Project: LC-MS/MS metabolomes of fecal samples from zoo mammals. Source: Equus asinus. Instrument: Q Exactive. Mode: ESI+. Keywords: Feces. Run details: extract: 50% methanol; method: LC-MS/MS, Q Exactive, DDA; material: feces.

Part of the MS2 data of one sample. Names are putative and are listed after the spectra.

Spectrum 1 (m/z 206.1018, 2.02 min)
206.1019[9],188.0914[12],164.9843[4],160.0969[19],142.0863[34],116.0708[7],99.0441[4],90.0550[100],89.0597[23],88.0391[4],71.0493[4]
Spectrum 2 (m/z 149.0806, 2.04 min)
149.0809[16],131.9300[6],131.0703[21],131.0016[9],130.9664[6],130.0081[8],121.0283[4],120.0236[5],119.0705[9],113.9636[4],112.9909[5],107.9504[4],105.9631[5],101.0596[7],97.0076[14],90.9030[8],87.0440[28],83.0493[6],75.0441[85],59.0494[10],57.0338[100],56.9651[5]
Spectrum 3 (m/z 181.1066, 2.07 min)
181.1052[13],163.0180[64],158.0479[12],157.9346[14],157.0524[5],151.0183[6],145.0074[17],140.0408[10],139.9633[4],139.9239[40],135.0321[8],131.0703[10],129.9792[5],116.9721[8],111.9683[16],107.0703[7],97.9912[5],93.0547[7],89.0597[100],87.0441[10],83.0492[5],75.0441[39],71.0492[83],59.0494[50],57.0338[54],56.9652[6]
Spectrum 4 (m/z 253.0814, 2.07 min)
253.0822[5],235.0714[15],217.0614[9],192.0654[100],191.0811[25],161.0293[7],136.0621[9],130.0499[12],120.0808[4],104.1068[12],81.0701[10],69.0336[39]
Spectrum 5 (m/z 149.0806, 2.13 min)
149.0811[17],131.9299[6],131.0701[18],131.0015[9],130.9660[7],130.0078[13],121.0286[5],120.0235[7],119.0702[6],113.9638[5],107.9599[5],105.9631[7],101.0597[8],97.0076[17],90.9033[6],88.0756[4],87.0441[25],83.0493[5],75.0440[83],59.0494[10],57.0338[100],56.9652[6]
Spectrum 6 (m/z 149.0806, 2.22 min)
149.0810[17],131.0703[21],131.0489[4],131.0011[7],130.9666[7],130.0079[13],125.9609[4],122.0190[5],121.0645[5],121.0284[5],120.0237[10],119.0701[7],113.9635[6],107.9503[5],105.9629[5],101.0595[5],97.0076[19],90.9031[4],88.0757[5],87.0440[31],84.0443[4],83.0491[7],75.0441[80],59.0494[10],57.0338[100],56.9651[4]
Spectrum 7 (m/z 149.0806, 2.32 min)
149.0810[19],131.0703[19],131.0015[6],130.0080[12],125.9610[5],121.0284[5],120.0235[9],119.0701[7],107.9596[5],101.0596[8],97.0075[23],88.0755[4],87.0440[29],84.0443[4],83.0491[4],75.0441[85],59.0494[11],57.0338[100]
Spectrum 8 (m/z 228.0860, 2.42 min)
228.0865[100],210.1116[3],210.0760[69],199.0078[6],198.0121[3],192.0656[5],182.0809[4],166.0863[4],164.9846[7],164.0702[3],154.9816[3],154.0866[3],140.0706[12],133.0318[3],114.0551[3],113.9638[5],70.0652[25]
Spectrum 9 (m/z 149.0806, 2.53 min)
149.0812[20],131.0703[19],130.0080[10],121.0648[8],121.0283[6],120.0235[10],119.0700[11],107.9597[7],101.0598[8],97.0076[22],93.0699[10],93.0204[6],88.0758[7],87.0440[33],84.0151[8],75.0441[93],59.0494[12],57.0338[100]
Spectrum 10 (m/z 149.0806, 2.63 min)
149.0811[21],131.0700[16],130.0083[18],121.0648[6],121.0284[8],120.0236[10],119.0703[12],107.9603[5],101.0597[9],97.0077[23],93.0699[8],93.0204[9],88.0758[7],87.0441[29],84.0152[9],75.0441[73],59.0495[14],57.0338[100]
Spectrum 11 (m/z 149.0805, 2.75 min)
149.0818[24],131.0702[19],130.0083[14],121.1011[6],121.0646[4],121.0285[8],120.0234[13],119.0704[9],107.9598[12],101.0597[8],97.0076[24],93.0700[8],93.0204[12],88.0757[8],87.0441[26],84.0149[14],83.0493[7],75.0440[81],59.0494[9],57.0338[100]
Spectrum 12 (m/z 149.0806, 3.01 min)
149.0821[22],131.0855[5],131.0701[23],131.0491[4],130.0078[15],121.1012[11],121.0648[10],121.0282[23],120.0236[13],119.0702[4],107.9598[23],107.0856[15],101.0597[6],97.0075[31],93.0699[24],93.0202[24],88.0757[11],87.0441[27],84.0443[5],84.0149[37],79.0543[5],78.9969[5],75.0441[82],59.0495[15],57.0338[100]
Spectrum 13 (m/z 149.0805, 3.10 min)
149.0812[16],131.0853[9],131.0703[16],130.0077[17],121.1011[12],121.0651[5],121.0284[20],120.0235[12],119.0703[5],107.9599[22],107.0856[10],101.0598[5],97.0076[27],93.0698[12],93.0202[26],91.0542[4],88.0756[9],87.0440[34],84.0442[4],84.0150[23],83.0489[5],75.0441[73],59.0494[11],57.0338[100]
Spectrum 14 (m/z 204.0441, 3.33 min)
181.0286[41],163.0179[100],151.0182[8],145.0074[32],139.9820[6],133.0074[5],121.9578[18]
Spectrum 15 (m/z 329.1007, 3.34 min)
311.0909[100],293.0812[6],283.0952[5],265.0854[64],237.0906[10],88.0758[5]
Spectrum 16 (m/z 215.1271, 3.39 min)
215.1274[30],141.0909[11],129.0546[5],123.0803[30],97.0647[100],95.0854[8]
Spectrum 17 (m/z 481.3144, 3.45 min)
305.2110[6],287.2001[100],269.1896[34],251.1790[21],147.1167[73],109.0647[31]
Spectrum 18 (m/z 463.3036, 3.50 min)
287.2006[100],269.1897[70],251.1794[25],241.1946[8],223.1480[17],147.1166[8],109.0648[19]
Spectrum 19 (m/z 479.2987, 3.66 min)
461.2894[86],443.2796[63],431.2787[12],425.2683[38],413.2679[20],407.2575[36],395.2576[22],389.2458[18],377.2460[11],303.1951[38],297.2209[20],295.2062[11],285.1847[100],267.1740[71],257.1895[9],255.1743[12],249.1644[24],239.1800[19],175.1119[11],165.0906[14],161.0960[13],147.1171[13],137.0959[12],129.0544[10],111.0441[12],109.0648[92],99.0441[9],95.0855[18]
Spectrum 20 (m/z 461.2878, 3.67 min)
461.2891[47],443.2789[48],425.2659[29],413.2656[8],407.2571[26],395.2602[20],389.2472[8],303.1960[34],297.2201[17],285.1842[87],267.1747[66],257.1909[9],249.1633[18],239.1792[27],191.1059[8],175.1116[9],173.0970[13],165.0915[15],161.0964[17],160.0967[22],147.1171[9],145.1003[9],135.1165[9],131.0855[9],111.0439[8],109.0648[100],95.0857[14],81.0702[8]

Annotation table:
1 (206.1018): Likely formula C8H15NO5 ([M+H]+, ion C8H16NO5+).
Annotated peaks: m/z 206.1019 C8H16NO5+ precursor; m/z 188.0914 C8H14NO4+ loss of H2O; m/z 160.0969 C7H14NO3+ loss of CH2O2; m/z 142.0863 C7H12NO2+ loss of CH2O2 + H2O; m/z 116.0708 C5H10NO2+ loss of C3H6O3; m/z 99.0441 C5H7O2+; m/z 90.0550 C3H8NO2+; m/z 89.0597 C4H9O2+; m/z 88.0391 C3H6NO2+; m/z 71.0493 C4H7O+
2 (149.0806): Ion formula C6H13O4+; adduct and structure open.
Annotated peaks: m/z 149.0809 C6H13O4+ precursor; m/z 131.0703 C6H11O3+ loss of H2O; m/z 119.0705 C5H11O3+ loss of CH2O; m/z 101.0596 C5H9O2+ loss of CH4O2; m/z 87.0440 C4H7O2+ loss of C2H6O2; m/z 83.0493 C5H7O+ loss of CH6O3; m/z 75.0441 C3H7O2+ loss of C3H6O2; m/z 59.0494 C3H7O+ loss of C3H6O3; m/z 57.0338 C3H5O+ loss of C3H8O3
3 (181.1066): Likely formula C7H16O5 ([M+H]+, ion C7H17O5+). Likely class: Glycerolipids.
Chance of each structure for C7H16O5 [M+H]+: 16% 3-(2-hydroxy-3-methoxypropoxy)propane-1,2-diol, COCC(O)COCC(O)CO; 12% 3-[(2S)-3-hydroxy-2-methoxypropoxy]propane-1,2-diol, COC(CO)COCC(O)CO; 5% COCC(CO)OC(CO)CO (in silico); 4% 2-(2-hydroxy-3-methoxypropoxy)propane-1,3-diol, COCC(O)COC(CO)CO; 63% none of these
Annotated peaks: m/z 181.1052 C7H17O5+ precursor; m/z 131.0703 C6H11O3+ loss of CH6O2; m/z 107.0703 C4H11O3+ loss of C3H6O2; m/z 93.0547 C3H9O3+ loss of C4H8O2; m/z 89.0597 C4H9O2+ loss of C3H8O3; m/z 87.0441 C4H7O2+ loss of C3H10O3; m/z 83.0492 C5H7O+ loss of C2H10O4; m/z 75.0441 C3H7O2+; m/z 71.0492 C4H7O+; m/z 59.0494 C3H7O+; m/z 57.0338 C3H5O+
4 (253.0814): Best ion formula, uncertain: C11H13N2O5+.
Annotated peaks: m/z 253.0822 C11H13N2O5+ precursor; m/z 235.0714 C11H11N2O4+ loss of H2O; m/z 217.0614 C11H9N2O3+ loss of 2 H2O; m/z 192.0654 C10H10NO3+ loss of CH3NO2; m/z 191.0811 C10H11N2O2+ loss of CH2O3; m/z 130.0499 C5H8NO3+; m/z 120.0808 C8H10N+; m/z 81.0701 C6H9+; m/z 69.0336 C4H5O+
5 (149.0806): Ion formula C6H13O4+; adduct and structure open. Confidence 0.99.
Annotated peaks: m/z 149.0811 C6H13O4+ precursor; m/z 131.0701 C6H11O3+ loss of H2O; m/z 119.0702 C5H11O3+ loss of CH2O; m/z 101.0597 C5H9O2+ loss of CH4O2; m/z 87.0441 C4H7O2+ loss of C2H6O2; m/z 83.0493 C5H7O+ loss of CH6O3; m/z 75.0440 C3H7O2+ loss of C3H6O2; m/z 59.0494 C3H7O+ loss of C3H6O3; m/z 57.0338 C3H5O+ loss of C3H8O3
6 (149.0806): Ion formula C6H13O4+; adduct and structure open.
Annotated peaks: m/z 149.0810 C6H13O4+ precursor; m/z 131.0703 C6H11O3+ loss of H2O; m/z 119.0701 C5H11O3+ loss of CH2O; m/z 101.0595 C5H9O2+ loss of CH4O2; m/z 87.0440 C4H7O2+ loss of C2H6O2; m/z 83.0491 C5H7O+ loss of CH6O3; m/z 75.0441 C3H7O2+ loss of C3H6O2; m/z 59.0494 C3H7O+ loss of C3H6O3; m/z 57.0338 C3H5O+ loss of C3H8O3
7 (149.0806): Ion formula C6H13O4+; adduct and structure open. Confidence 0.99.
Annotated peaks: m/z 149.0810 C6H13O4+ precursor; m/z 131.0703 C6H11O3+ loss of H2O; m/z 119.0701 C5H11O3+ loss of CH2O; m/z 101.0596 C5H9O2+ loss of CH4O2; m/z 87.0440 C4H7O2+ loss of C2H6O2; m/z 83.0491 C5H7O+ loss of CH6O3; m/z 75.0441 C3H7O2+ loss of C3H6O2; m/z 59.0494 C3H7O+ loss of C3H6O3; m/z 57.0338 C3H5O+ loss of C3H8O3
8 (228.0860): Ion formula C10H14NO5+; adduct and structure open. Confidence 0.99.
Annotated peaks: m/z 228.0865 C10H14NO5+ precursor; m/z 210.0760 C10H12NO4+ loss of H2O; m/z 192.0656 C10H10NO3+ loss of 2 H2O; m/z 182.0809 C9H12NO3+ loss of CH2O2; m/z 166.0863 C9H12NO2+ loss of CH2O3; m/z 164.0702 C9H10NO2+ loss of CH2O2 + H2O; m/z 154.0866 C8H12NO2+ loss of C2H2O3; m/z 140.0706 C7H10NO2+ loss of C3H4O3; m/z 114.0551 C5H8NO2+; m/z 70.0652 C4H8N+
9 (149.0806): Ion formula C6H13O4+; adduct and structure open.
Annotated peaks: m/z 149.0812 C6H13O4+ precursor; m/z 131.0703 C6H11O3+ loss of H2O; m/z 119.0700 C5H11O3+ loss of CH2O; m/z 101.0598 C5H9O2+ loss of CH4O2; m/z 87.0440 C4H7O2+ loss of C2H6O2; m/z 75.0441 C3H7O2+ loss of C3H6O2; m/z 59.0494 C3H7O+ loss of C3H6O3; m/z 57.0338 C3H5O+ loss of C3H8O3
10 (149.0806): Ion formula C6H13O4+; adduct and structure open.
Annotated peaks: m/z 149.0811 C6H13O4+ precursor; m/z 131.0700 C6H11O3+ loss of H2O; m/z 119.0703 C5H11O3+ loss of CH2O; m/z 101.0597 C5H9O2+ loss of CH4O2; m/z 87.0441 C4H7O2+ loss of C2H6O2; m/z 75.0441 C3H7O2+ loss of C3H6O2; m/z 59.0495 C3H7O+ loss of C3H6O3; m/z 57.0338 C3H5O+ loss of C3H8O3
11 (149.0805): Ion formula C6H13O4+; adduct and structure open.
Annotated peaks: m/z 149.0818 C6H13O4+ precursor; m/z 131.0702 C6H11O3+ loss of H2O; m/z 119.0704 C5H11O3+ loss of CH2O; m/z 101.0597 C5H9O2+ loss of CH4O2; m/z 87.0441 C4H7O2+ loss of C2H6O2; m/z 83.0493 C5H7O+ loss of CH6O3; m/z 75.0440 C3H7O2+ loss of C3H6O2; m/z 59.0494 C3H7O+ loss of C3H6O3; m/z 57.0338 C3H5O+ loss of C3H8O3
12 (149.0806): Ion formula C6H13O4+; adduct and structure open. Confidence 0.99.
Annotated peaks: m/z 149.0821 C6H13O4+ precursor; m/z 131.0701 C6H11O3+ loss of H2O; m/z 119.0702 C5H11O3+ loss of CH2O; m/z 101.0597 C5H9O2+ loss of CH4O2; m/z 87.0441 C4H7O2+ loss of C2H6O2; m/z 75.0441 C3H7O2+ loss of C3H6O2; m/z 59.0495 C3H7O+ loss of C3H6O3; m/z 57.0338 C3H5O+ loss of C3H8O3
13 (149.0805): Ion formula C6H13O4+; adduct and structure open.
Annotated peaks: m/z 149.0812 C6H13O4+ precursor; m/z 131.0703 C6H11O3+ loss of H2O; m/z 119.0703 C5H11O3+ loss of CH2O; m/z 101.0598 C5H9O2+ loss of CH4O2; m/z 87.0440 C4H7O2+ loss of C2H6O2; m/z 83.0489 C5H7O+ loss of CH6O3; m/z 75.0441 C3H7O2+ loss of C3H6O2; m/z 59.0494 C3H7O+ loss of C3H6O3; m/z 57.0338 C3H5O+ loss of C3H8O3
14 (204.0441): Ion formula C14H6NO+; adduct and structure open. Possibly formed in the source.
15 (329.1007): Likely formula C18H16O6 ([M+H]+, ion C18H17O6+).
Chance of each structure for C18H16O6 [M+H]+: 7% Americanin D, O=CC=Cc1cc(O)c2c(c1)C(CO)C(c1ccc(O)c(O)c1)O2; 5% 2,4-bis(4-hydroxyphenyl)cyclobutane-1,3-dicarboxylic acid, O=C(O)C1C(c2ccc(O)cc2)C(C(=O)O)C1c1ccc(O)cc1; 4% 3,4-bis(2-hydroxyphenyl)cyclobutane-1,2-dicarboxylic acid, O=C(O)C1C(C(=O)O)C(c2ccccc2O)C1c1ccccc1O; 84% none of these
Annotated peaks: m/z 311.0909 C18H15O5+ loss of H2O; m/z 293.0812 C18H13O4+ loss of 2 H2O; m/z 265.0854 C17H13O3+ loss of CH2O2 + H2O; m/z 237.0906 C16H13O2+ loss of C2H4O4
16 (215.1271): Likely formula C11H18O4 ([M+H]+, ion C11H19O4+).
Annotated peaks: m/z 215.1274 C11H19O4+ precursor; m/z 141.0909 C8H13O2+ loss of C3H6O2; m/z 129.0546 C6H9O3+ loss of C5H10O; m/z 123.0803 C8H11O+ loss of C3H8O3; m/z 97.0647 C6H9O+; m/z 95.0854 C7H11+
17 (481.3144): Ion formula C27H45O7+; adduct and structure open. Likely class: Steroids and steroid derivatives.
Annotated peaks: m/z 305.2110 C19H29O3+; m/z 287.2001 C19H27O2+; m/z 251.1790 C19H23+; m/z 147.1167 C11H15+; m/z 109.0647 C7H9O+
18 (463.3036): Ion formula C27H43O6+; adduct and structure open.
Annotated peaks: m/z 287.2006 C19H27O2+; m/z 269.1897 C19H25O+; m/z 251.1794 C19H23+; m/z 241.1946 C18H25+; m/z 223.1480 C17H19+; m/z 147.1166 C11H15+; m/z 109.0648 C7H9O+
19 (479.2987): Ion formula C27H43O7+; adduct and structure open. Likely class: Steroids and steroid derivatives. Confidence 1.00.
Annotated peaks: m/z 461.2894 C27H41O6+ loss of H2O; m/z 443.2796 C27H39O5+ loss of 2 H2O; m/z 431.2787 C26H39O5+ loss of CH4O2; m/z 425.2683 C27H37O4+ loss of 3 H2O; m/z 413.2679 C26H37O4+ loss of CH6O3; m/z 407.2575 C27H35O3+ loss of H8O4; m/z 395.2576 C26H35O3+ loss of CH8O4; m/z 303.1951 C19H27O3+; m/z 297.2209 C21H29O+; m/z 285.1847 C19H25O2+; m/z 257.1895 C18H25O+; m/z 255.1743 C18H23O+; m/z 249.1644 C19H21+; m/z 239.1800 C18H23+; m/z 175.1119 C12H15O+; m/z 165.0906 C10H13O2+; m/z 161.0960 C11H13O+; m/z 147.1171 C11H15+; m/z 137.0959 C9H13O+; m/z 129.0544 C6H9O3+; m/z 111.0441 C6H7O2+; m/z 109.0648 C7H9O+; m/z 99.0441 C5H7O2+; m/z 95.0855 C7H11+
20 (461.2878): Ion formula C27H41O6+; adduct and structure open. Confidence 1.00.
Annotated peaks: m/z 461.2891 C27H41O6+ precursor; m/z 443.2789 C27H39O5+ loss of H2O; m/z 407.2571 C27H35O3+ loss of 3 H2O; m/z 389.2472 C27H33O2+ loss of H8O4; m/z 303.1960 C19H27O3+; m/z 285.1842 C19H25O2+; m/z 267.1747 C19H23O+; m/z 249.1633 C19H21+; m/z 239.1792 C18H23+; m/z 191.1059 C12H15O2+; m/z 175.1116 C12H15O+; m/z 173.0970 C12H13O+; m/z 165.0915 C10H13O2+; m/z 161.0964 C11H13O+; m/z 147.1171 C11H15+; m/z 145.1003 C11H13+; m/z 135.1165 C10H15+; m/z 131.0855 C10H11+; m/z 111.0439 C6H7O2+; m/z 109.0648 C7H9O+; m/z 95.0857 C7H11+; m/z 81.0702 C6H9+
